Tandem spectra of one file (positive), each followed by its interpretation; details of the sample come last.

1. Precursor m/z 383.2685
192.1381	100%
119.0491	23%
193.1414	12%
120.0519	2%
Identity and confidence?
Ion formula C24H35N2O2+; adduct and structure open. Class: Benzene and substituted derivatives. Confidence 1.00. Retention 7.1 min.
Peaks:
192.1381 C12H18NO+
119.0491 C8H7O+

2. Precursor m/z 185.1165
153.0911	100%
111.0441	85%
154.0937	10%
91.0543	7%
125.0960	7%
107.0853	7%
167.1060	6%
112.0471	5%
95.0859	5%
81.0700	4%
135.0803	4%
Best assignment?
Ion formula C10H17O3+; adduct and structure open. Confidence 0.98. Retention 7.1 min.
Peaks:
167.1060 C10H15O2+
153.0911 C9H13O2+
125.0960 C8H13O+
111.0441 C6H7O2+
107.0853 C8H11+
95.0859 C7H11+
91.0543 C7H7+
81.0700 C6H9+

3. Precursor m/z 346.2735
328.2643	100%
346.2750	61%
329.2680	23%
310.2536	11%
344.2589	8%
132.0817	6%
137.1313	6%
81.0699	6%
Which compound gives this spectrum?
Ion formula C22H36NO2+; adduct and structure open. Confidence 0.98. Retention 7.4 min.
Peaks:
346.2750 C22H36NO2+ (precursor)
328.2643 C22H34NO+
310.2536 C22H32N+
137.1313 C10H17+
81.0699 C6H9+

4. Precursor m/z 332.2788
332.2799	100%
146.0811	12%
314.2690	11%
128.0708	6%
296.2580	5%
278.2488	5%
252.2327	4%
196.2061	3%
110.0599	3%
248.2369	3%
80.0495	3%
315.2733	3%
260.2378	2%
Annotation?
Likely formula C18H37NO4 ([M+H]+, ion C18H38NO4+). Confidence 0.97. Retention 7.5 min.
Peaks:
332.2799 C18H38NO4+ (precursor)
314.2690 C18H36NO3+
296.2580 C18H34NO2+
278.2488 C18H32NO+
260.2378 C18H30N+
252.2327 C16H30NO+
248.2369 C17H30N+
196.2061 C13H26N+
146.0811 C6H12NO3+
128.0708 C6H10NO2+
110.0599 C6H8NO+
80.0495 C5H6N+
Possible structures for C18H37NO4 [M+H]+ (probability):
15% batzellaside A, CCCCCCCCCCC(O)CC1CC(O)C(O)C(CO)N1
12% 1-dodecyl-2-(hydroxymethyl)piperidine-3,4,5-triol, CCCCCCCCCCCCN1CC(O)C(O)C(O)C1CO
4% CCCCCCCCCCCCC(O)C1NC(CO)C(O)C1O
69% other

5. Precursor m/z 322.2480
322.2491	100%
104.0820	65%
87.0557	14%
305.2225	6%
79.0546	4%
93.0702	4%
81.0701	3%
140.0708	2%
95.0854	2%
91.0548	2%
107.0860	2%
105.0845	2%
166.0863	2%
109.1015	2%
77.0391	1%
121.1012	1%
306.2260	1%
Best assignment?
Likely formula C18H31N3O2 ([M+H]+, ion C18H32N3O2+). Confidence 0.92. Retention 8.0 min.
Peaks:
322.2491 C18H32N3O2+ (precursor)
305.2225 C18H29N2O2+
104.0820 C3H10N3O+
93.0702 C7H9+
87.0557 C3H7N2O+
81.0701 C6H9+
79.0546 C6H7+

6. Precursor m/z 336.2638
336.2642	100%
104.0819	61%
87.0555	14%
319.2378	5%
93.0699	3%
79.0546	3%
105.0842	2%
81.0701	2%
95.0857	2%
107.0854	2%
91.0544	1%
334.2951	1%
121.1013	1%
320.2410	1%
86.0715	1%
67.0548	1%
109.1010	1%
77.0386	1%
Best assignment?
Likely formula C19H33N3O2 ([M+H]+, ion C19H34N3O2+). Confidence 0.78. Retention 8.4 min.
Peaks:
336.2642 C19H34N3O2+ (precursor)
319.2378 C19H31N2O2+
104.0819 C3H10N3O+
93.0699 C7H9+
87.0555 C3H7N2O+
79.0546 C6H7+

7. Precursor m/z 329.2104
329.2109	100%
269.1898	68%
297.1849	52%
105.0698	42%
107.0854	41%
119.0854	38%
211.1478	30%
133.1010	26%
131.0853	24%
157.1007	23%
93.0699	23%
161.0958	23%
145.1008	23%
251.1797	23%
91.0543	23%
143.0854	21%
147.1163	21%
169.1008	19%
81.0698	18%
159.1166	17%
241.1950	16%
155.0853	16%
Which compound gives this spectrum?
Ion formula C21H29O3+; adduct and structure open. Confidence 1.00. Retention 8.4 min.
Peaks:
329.2109 C21H29O3+ (precursor)
297.1849 C20H25O2+
269.1898 C19H25O+
251.1797 C19H23+
241.1950 C18H25+
211.1478 C16H19+
169.1008 C13H13+
161.0958 C11H13O+
159.1166 C12H15+
157.1007 C12H13+
155.0853 C12H11+
147.1163 C11H15+
145.1008 C11H13+
143.0854 C11H11+
133.1010 C10H13+
131.0853 C10H11+
119.0854 C9H11+
107.0854 C8H11+
105.0698 C8H9+
93.0699 C7H9+
91.0543 C7H7+
81.0698 C6H9+

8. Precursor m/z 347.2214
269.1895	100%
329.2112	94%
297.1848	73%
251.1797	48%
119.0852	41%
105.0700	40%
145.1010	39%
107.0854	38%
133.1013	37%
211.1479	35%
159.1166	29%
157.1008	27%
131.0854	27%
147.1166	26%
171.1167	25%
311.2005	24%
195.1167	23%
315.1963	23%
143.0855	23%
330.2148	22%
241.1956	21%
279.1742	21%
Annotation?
Likely formula C21H30O4 ([M+H]+, ion C21H31O4+). Confidence 0.93. Retention 8.4 min.
Peaks:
329.2112 C21H29O3+
315.1963 C20H27O3+
311.2005 C21H27O2+
297.1848 C20H25O2+
279.1742 C20H23O+
269.1895 C19H25O+
251.1797 C19H23+
241.1956 C18H25+
211.1479 C16H19+
171.1167 C13H15+
159.1166 C12H15+
157.1008 C12H13+
147.1166 C11H15+
145.1010 C11H13+
143.0855 C11H11+
133.1013 C10H13+
131.0854 C10H11+
119.0852 C9H11+
107.0854 C8H11+
105.0700 C8H9+

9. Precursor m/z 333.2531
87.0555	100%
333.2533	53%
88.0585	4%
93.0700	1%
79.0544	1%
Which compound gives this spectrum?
Ion formula C20H33N2O2+; adduct and structure open. Another ion of the same compound would help confirm this. Confidence 0.94. Retention 8.7 min.
Peaks:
333.2533 C20H33N2O2+ (precursor)
87.0555 C3H7N2O+

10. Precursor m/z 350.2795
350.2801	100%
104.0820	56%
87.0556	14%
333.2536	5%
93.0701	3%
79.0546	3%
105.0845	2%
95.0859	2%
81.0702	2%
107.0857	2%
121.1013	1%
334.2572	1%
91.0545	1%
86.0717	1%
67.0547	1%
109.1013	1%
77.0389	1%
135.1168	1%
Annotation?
Likely formula C20H35N3O2 ([M+H]+, ion C20H36N3O2+). Confidence 0.93. Retention 8.8 min.
Peaks:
350.2801 C20H36N3O2+ (precursor)
333.2536 C20H33N2O2+
104.0820 C3H10N3O+
93.0701 C7H9+
87.0556 C3H7N2O+
79.0546 C6H7+

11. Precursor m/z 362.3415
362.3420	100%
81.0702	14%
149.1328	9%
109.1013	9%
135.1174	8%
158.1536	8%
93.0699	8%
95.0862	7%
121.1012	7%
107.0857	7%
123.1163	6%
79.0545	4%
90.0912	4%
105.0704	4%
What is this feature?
Likely formula C24H43NO ([M+H]+, ion C24H44NO+). Class: Prenol lipids. Confidence 0.85. Retention 8.9 min.
Peaks:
362.3420 C24H44NO+ (precursor)
158.1536 C9H20NO+
149.1328 C11H17+
135.1174 C10H15+
123.1163 C9H15+
121.1012 C9H13+
109.1013 C8H13+
107.0857 C8H11+
105.0704 C8H9+
95.0862 C7H11+
93.0699 C7H9+
90.0912 C4H12NO+
81.0702 C6H9+
79.0545 C6H7+

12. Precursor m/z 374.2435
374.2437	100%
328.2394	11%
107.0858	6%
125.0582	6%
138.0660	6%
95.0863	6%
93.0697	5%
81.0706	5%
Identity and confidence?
Tentative composition C21H32N3O3+. Confidence 0.69. Retention 9.0 min.
Peaks:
374.2437 C21H32N3O3+ (precursor)
328.2394 C20H30N3O+
138.0660 C6H8N3O+
125.0582 C5H7N3O+•
107.0858 C8H11+
95.0863 C7H11+
93.0697 C7H9+
81.0706 C6H9+
Possible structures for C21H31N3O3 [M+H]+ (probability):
16% CC(=O)C1CCC2C3CCC4CC(O)C(N=[N+]=[N-])CC4(C)C3C(=O)CC12C
10% CC12CC(=O)C3C(CCC4CC(O)CCC43C)C1CCC2C(=O)CN=[N+]=[N-]
8% CC(=O)OC1CCC2C3CCC4CC(=O)CC(N=[N+]=[N-])C4(C)C3CCC12C
66% other

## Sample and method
Organism or sample type: Callyspongia (sponge)
Study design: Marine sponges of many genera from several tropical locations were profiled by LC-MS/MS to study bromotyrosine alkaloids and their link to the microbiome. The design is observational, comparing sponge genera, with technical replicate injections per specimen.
Sample metadata: setting: Solomon Islands; method: C18 reversed phase, positive ESI, Bruker ImpactII Qq-TOF; material: frozen sponge tissue; extract: dichloromethane-methanol (1:1)
Study: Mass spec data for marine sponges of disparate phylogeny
